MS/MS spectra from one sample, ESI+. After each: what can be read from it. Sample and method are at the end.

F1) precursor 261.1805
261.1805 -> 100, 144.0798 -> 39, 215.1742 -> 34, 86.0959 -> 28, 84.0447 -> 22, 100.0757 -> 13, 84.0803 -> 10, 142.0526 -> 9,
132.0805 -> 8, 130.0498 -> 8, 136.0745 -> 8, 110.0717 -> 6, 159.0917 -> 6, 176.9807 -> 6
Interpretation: Ion formula C12H25N2O4+; adduct and structure open. Retention 3.0 min.
Peak assignments: 261.1805 = C12H25N2O4+ precursor | 215.1742 = C11H23N2O2+ (CH2O2 lost) | 159.0917 = C10H11N2+ | 144.0798 = C10H10N+ | 136.0745 = C8H10NO+ | 132.0805 = C9H10N+ | 130.0498 = C5H8NO3+ | 100.0757 = C5H10NO+ | 86.0959 = C5H12N+ | 84.0803 = C5H10N+ | 84.0447 = C4H6NO+

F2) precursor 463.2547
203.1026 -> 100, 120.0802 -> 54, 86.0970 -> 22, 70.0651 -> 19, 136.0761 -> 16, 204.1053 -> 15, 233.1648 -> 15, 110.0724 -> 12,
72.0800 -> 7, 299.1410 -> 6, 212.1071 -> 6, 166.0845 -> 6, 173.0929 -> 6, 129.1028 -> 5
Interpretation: Likely formula C23H34N4O6 ([M+H]+, ion C23H35N4O6+). Likely class: Polypeptides. Retention 3.5 min.
Candidates for C23H34N4O6 [M+H]+, with the chance of each: CCC(C)C(NC(=O)C(N)Cc1ccccc1)C(=O)N1CCCC1C(=O)NC(CO)C(=O)O (in silico): 0.07 | CC(C)CC(NC(=O)C(N)Cc1ccccc1)C(=O)N1CCCC1C(=O)NC(CO)C(=O)O (in silico): 0.03 | not listed: 0.90
Peak assignments: 233.1648 = C14H21N2O+ | 212.1071 = C14H14NO+ | 203.1026 = C8H15N2O4+ | 136.0761 = C8H10NO+ | 129.1028 = C6H13N2O+ | 120.0802 = C8H10N+ | 86.0970 = C5H12N+ | 72.0800 = C4H10N+ | 70.0651 = C4H8N+

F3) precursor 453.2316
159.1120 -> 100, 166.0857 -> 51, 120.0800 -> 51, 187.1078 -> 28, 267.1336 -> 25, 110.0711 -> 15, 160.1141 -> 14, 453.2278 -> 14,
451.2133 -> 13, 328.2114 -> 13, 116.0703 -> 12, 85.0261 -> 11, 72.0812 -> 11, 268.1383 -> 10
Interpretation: Likely formula C21H32N4O7 ([M+H]+, ion C21H33N4O7+). Retention 3.6 min.
Candidates for C21H32N4O7 [M+H]+, with the chance of each: CC(C)C(NC(=O)C(N)CO)C(=O)NC(C(=O)NC(Cc1ccccc1)C(=O)O)C(C)O (in silico): 0.16 | not listed: 0.84
Peak assignments: 328.2114 = C17H30NO5+ | 267.1336 = C13H19N2O4+ | 187.1078 = C8H15N2O3+ | 166.0857 = C9H12NO2+ | 159.1120 = C7H15N2O2+ | 120.0800 = C8H10N+ | 116.0703 = C5H10NO2+ | 110.0711 = C5H8N3+ | 72.0812 = C4H10N+

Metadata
Source: Acinonyx jubatus
Instrument: maXis
This injection: material: feces; time: Pre-transition; method: C18 positive ESI maXis; health: healthy; treatment: diet change to new meat diet
Project: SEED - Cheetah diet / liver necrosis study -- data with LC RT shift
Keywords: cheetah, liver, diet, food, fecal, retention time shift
